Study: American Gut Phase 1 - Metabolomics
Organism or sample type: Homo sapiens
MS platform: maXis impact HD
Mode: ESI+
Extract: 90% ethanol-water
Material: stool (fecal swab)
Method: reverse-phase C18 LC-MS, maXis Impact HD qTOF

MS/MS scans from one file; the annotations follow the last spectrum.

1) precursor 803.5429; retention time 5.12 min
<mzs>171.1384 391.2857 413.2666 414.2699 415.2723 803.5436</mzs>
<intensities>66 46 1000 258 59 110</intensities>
<ann>"C10H19O2+" "" "C24H38NaO4+" "" "" "C48H76NaO8+ precursor"</ann>
2) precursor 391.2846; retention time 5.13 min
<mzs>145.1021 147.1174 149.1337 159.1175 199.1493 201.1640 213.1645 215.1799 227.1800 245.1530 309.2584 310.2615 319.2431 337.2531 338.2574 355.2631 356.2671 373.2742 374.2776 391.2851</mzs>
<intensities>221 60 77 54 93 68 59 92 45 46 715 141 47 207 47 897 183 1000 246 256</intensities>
<ann>"C11H13+" "" "C11H17+" "" "C15H19+" "C15H21+" "C16H21+" "C16H23+" "C17H23+" "C16H21O2+" "C23H33+" "" "C24H31+" "C24H33O+" "" "C24H35O2+" "" "C24H37O3+" "" "C24H39O4+ precursor"</ann>
3) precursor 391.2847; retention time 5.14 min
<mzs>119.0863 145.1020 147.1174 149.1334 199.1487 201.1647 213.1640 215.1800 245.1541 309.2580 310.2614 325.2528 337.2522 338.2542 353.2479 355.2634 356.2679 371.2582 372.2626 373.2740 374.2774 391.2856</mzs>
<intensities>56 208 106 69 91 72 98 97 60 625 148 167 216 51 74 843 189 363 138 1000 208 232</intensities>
<ann>"" "C11H13+" "" "C11H17+" "C15H19+" "C15H21+" "C16H21+" "C16H23+" "C16H21O2+" "C23H33+" "" "" "C24H33O+" "" "" "C24H35O2+" "" "" "" "C24H37O3+" "" "C24H39O4+ precursor"</ann>
4) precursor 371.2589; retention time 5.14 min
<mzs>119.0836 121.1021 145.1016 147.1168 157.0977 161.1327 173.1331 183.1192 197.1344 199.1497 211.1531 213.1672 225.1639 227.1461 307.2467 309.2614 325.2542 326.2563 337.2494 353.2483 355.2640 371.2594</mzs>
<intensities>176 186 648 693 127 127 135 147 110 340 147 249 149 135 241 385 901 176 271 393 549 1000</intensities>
<ann>"" "C9H13+" "C11H13+" "C11H15+" "" "C12H17+" "C13H17+" "" "C15H17+" "C15H19+" "" "" "C17H21+" "" "" "" "C23H33O+" "" "" "C24H33O2+" "" "C24H35O3+ precursor"</ann>
5) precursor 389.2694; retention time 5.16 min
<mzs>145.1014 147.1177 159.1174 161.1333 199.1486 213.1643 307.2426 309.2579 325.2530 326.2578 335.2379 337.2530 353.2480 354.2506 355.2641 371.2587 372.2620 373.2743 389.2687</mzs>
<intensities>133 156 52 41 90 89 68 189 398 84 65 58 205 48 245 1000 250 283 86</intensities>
<ann>"C11H13+" "C11H15+" "C12H15+" "C12H17+" "C15H19+" "C16H21+" "C23H31+" "C23H33+" "C23H33O+" "" "C24H31O+" "" "C24H33O2+" "" "" "C24H35O3+" "" "" "C24H37O4+ precursor"</ann>
6) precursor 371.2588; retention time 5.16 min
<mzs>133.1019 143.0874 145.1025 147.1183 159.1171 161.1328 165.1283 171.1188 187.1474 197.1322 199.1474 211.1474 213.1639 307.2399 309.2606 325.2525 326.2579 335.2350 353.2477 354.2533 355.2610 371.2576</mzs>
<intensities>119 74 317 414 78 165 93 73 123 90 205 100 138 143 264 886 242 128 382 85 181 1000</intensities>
<ann>"" "" "C11H13+" "C11H15+" "C12H15+" "C12H17+" "C11H17O+" "" "" "C15H17+" "" "" "C16H21+" "" "C23H33+" "C23H33O+" "" "" "C24H33O2+" "" "" "C24H35O3+ precursor"</ann>
7) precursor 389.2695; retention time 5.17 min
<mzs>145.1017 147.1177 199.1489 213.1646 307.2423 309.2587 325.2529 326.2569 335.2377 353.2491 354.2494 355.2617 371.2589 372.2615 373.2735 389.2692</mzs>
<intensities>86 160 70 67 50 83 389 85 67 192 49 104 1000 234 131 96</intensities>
<ann>"C11H13+" "C11H15+" "C15H19+" "C16H21+" "C23H31+" "C23H33+" "C23H33O+" "" "C24H31O+" "C24H33O2+" "" "" "C24H35O3+" "" "" "C24H37O4+ precursor"</ann>
8) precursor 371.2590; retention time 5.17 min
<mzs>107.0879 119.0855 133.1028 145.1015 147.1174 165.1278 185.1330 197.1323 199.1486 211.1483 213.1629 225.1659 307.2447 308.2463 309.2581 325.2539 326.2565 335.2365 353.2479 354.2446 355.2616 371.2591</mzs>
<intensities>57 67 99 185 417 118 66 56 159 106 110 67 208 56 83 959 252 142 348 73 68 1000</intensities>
<ann>"" "C9H11+" "" "C11H13+" "C11H15+" "C11H17O+" "C14H17+" "C15H17+" "C15H19+" "C16H19+" "" "C17H21+" "C23H31+" "" "C23H33+" "C23H33O+" "" "C24H31O+" "C24H33O2+" "" "" "C24H35O3+ precursor"</ann>
9) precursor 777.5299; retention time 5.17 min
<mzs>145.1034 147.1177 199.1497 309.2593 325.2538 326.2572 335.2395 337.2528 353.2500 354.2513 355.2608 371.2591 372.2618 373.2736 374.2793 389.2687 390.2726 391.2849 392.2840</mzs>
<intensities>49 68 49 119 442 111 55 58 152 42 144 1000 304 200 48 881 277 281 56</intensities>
<ann>"" "C11H15+" "C15H19+" "C23H33+" "C23H33O+" "" "C24H31O+" "C24H33O+" "C24H33O2+" "" "" "C24H35O3+" "" "C24H37O3+" "" "C24H37O4+" "" "C24H39O4+" ""</ann>
10) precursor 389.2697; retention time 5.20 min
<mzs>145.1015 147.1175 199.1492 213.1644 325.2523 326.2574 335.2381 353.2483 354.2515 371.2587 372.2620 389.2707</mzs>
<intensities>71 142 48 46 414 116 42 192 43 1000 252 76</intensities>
<ann>"C11H13+" "C11H15+" "C15H19+" "C16H21+" "C23H33O+" "" "C24H31O+" "C24H33O2+" "" "C24H35O3+" "" "C24H37O4+ precursor"</ann>
11) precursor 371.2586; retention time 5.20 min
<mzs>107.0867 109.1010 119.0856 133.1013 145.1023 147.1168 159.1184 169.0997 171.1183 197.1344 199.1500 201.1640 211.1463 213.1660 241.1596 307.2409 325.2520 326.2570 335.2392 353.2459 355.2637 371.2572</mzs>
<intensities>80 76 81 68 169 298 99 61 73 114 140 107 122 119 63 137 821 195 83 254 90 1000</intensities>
<ann>"C8H11+" "C8H13+" "C9H11+" "" "C11H13+" "C11H15+" "C12H15+" "" "C13H15+" "C15H17+" "C15H19+" "C15H21+" "" "C16H21+" "C17H21O+" "" "C23H33O+" "" "C24H31O+" "" "" "C24H35O3+ precursor"</ann>
12) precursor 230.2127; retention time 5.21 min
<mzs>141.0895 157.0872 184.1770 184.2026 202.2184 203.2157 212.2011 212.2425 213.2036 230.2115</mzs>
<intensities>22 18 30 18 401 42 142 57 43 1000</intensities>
<ann>"" "" "" "" "C12H28NO+" "" "C13H26NO+" "" "" "C13H28NO2+ precursor"</ann>
13) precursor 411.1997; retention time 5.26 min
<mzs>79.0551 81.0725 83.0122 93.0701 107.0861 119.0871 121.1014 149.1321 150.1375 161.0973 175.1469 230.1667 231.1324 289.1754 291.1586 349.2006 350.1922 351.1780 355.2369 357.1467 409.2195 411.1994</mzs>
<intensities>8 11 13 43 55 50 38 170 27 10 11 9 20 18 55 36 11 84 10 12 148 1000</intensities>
<ann>"C6H7+" "" "C4H3O2+" "C7H9+" "C8H11+" "C9H11+" "C9H13+" "C11H17+" "" "C11H13O+" "" "" "" "" "" "C18H30NaO5+" "" "C17H28NaO6+" "" "" "" "C19H32NaO8+ precursor"</ann>
14) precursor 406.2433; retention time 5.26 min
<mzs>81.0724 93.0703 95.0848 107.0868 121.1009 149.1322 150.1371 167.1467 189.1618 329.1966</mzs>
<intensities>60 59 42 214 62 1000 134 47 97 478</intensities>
<ann>"" "C7H9+" "" "C8H11+" "C9H13+" "C11H17+" "" "" "" "C17H29O6+"</ann>
15) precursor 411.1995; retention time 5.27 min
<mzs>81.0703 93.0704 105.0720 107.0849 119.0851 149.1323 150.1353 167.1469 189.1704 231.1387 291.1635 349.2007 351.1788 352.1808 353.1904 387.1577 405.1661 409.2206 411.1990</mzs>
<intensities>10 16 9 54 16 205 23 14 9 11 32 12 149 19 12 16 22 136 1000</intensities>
<ann>"C6H9+" "C7H9+" "" "C8H11+" "C9H11+" "C11H17+" "" "" "" "" "" "C18H30NaO5+" "C17H28NaO6+" "" "" "" "" "" "C19H32NaO8+ precursor"</ann>
16) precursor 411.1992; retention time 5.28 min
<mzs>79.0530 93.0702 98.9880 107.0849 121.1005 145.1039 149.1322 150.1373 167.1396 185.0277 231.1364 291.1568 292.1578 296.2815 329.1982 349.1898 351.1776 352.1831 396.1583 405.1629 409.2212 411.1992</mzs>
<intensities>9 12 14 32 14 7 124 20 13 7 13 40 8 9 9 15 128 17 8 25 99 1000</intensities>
<ann>"" "C7H9+" "" "C8H11+" "" "" "C11H17+" "" "" "" "C13H20NaO2+" "C15H24NaO4+" "" "" "C17H29O6+" "" "C17H28NaO6+" "" "" "" "" "C19H32NaO8+ precursor"</ann>
17) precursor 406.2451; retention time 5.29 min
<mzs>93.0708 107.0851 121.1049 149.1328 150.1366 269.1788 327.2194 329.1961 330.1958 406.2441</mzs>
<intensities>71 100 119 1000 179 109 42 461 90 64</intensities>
<ann>"C7H9+" "C8H11+" "" "C11H17+" "" "C18H23NO+•" "C18H31O5+" "C17H29O6+" "" "C19H36NO8+ precursor"</ann>
18) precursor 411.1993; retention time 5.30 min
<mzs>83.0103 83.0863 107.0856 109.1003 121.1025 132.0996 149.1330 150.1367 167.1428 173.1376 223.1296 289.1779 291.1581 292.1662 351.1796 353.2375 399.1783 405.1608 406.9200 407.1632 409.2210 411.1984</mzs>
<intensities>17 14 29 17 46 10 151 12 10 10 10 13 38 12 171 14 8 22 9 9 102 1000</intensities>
<ann>"C2H4NaO2+" "C6H11+" "C8H11+" "" "C9H13+" "" "C11H17+" "" "C11H19O+" "" "" "C16H26NaO3+" "C15H24NaO4+" "" "C17H28NaO6+" "" "" "" "" "" "" "C19H32NaO8+ precursor"</ann>
19) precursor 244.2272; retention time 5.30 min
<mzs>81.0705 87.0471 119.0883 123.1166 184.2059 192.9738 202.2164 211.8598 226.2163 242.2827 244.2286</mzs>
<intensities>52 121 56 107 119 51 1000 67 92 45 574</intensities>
<ann>"C6H9+" "" "" "C9H15+" "C12H26N+" "" "C12H28NO+" "" "C14H28NO+" "" "C14H30NO2+ precursor"</ann>
20) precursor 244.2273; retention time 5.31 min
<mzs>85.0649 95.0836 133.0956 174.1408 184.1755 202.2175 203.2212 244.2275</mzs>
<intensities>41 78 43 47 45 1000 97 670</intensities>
<ann>"C5H9O+" "" "" "" "" "C12H28NO+" "" "C14H30NO2+ precursor"</ann>

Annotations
1 (803.5429): The ion is C48H76NaO8+. Class: Steroids and steroid derivatives.
2 (391.2846): Level 2: 12-Ketolithocholic acid | C24H38O4 | [M+H]+ | CC(CCC(=O)O)C1CCC2C3CCC4CC(O)CCC4(C)C3CC(=O)C12C. Belongs to Lipids and lipid-like molecules / Steroids and steroid derivatives.
3 (391.2847): Tentative: 12-Ketolithocholic acid (C24H38O4, [M+H]+), C1C(O)CCC2(C)C1CCC1C2CC(=O)C2(C)C(C(C)CCC(=O)O)CCC12, or a close isomer. (Steroids and steroid derivatives) Co-elutes with 9, which gives this ion as a fragment: possibly formed in the source.
4 (371.2589): The ion is C24H35O3+. Class: Steroids and steroid derivatives. Estimated probability 1.00.
5 (389.2694): The ion is C24H37O4+. Class: Steroids and steroid derivatives.
6 (371.2588): The ion is C24H35O3+. Class: Steroids and steroid derivatives.
7 (389.2695): The ion is C24H37O4+. Class: Steroids and steroid derivatives.
8 (371.2590): The ion is C24H35O3+. Class: Steroids and steroid derivatives.
9 (777.5299): The ion is C48H73O8+. Class: Steroids and steroid derivatives. Estimated probability 1.00.
10 (389.2697): The ion is C24H37O4+. Class: Steroids and steroid derivatives. Estimated probability 1.00.
11 (371.2586): The ion is C24H35O3+. Class: Steroids and steroid derivatives.
Ranked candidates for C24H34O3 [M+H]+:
0.10 CC(CCC(=O)O)C1CCC2C3C=CC4C=CCCC4(C)C3CC(=O)C12C (in silico)
0.04 3-Oxo-5beta-chola-8(14),11-dien-24-oic Acid, CC(CCC(=O)O)C1CCC2=C3CCC4CC(=O)CCC4(C)C3C=CC21C
0.86 none of these
12 (230.2127): C13H28NO2+; most likely C13H27NO2 as [M+H]+. No structure assigned. Estimated probability 0.93.
13 (411.1997): C19H32NaO8+; most likely C19H32O8 as [M+Na]+. No structure assigned. Class: Carboxylic acids and derivatives.
14 (406.2433): C19H36NO8+; most likely C19H32O8 as [M+NH4]+. No structure assigned. Class: Carboxylic acids and derivatives.
15 (411.1995): C19H32NaO8+; most likely C19H32O8 as [M+Na]+. No structure assigned. Class: Carboxylic acids and derivatives. Estimated probability 0.96.
16 (411.1992): C19H32NaO8+; most likely C19H32O8 as [M+Na]+. No structure assigned. Class: Carboxylic acids and derivatives.
17 (406.2451): C19H36NO8+; most likely C19H32O8 as [M+NH4]+. No structure assigned. Class: Carboxylic acids and derivatives.
18 (411.1993): C19H32NaO8+; most likely C19H32O8 as [M+Na]+. No structure assigned. Class: Carboxylic acids and derivatives.
19 (244.2272): C14H30NO2+; most likely C14H29NO2 as [M+H]+. No structure assigned. Class: Carboxylic acids and derivatives.
Ranked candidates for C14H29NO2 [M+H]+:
0.21 CCCCCCCCCCN(CCO)C(C)=O (in silico)
0.79 none of these
20 (244.2273): C14H30NO2+; most likely C14H29NO2 as [M+H]+. No structure assigned. Estimated probability 0.96.
Ranked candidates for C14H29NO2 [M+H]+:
0.15 N-(12-hydroxydodecyl)acetamide, CC(=O)NCCCCCCCCCCCCO
0.04 N-dodecyl-N-hydroxyacetamide, CCCCCCCCCCCCN(O)C(C)=O
0.03 CC(=O)OCCCCCCCCCCCCN (in silico)
0.78 none of these
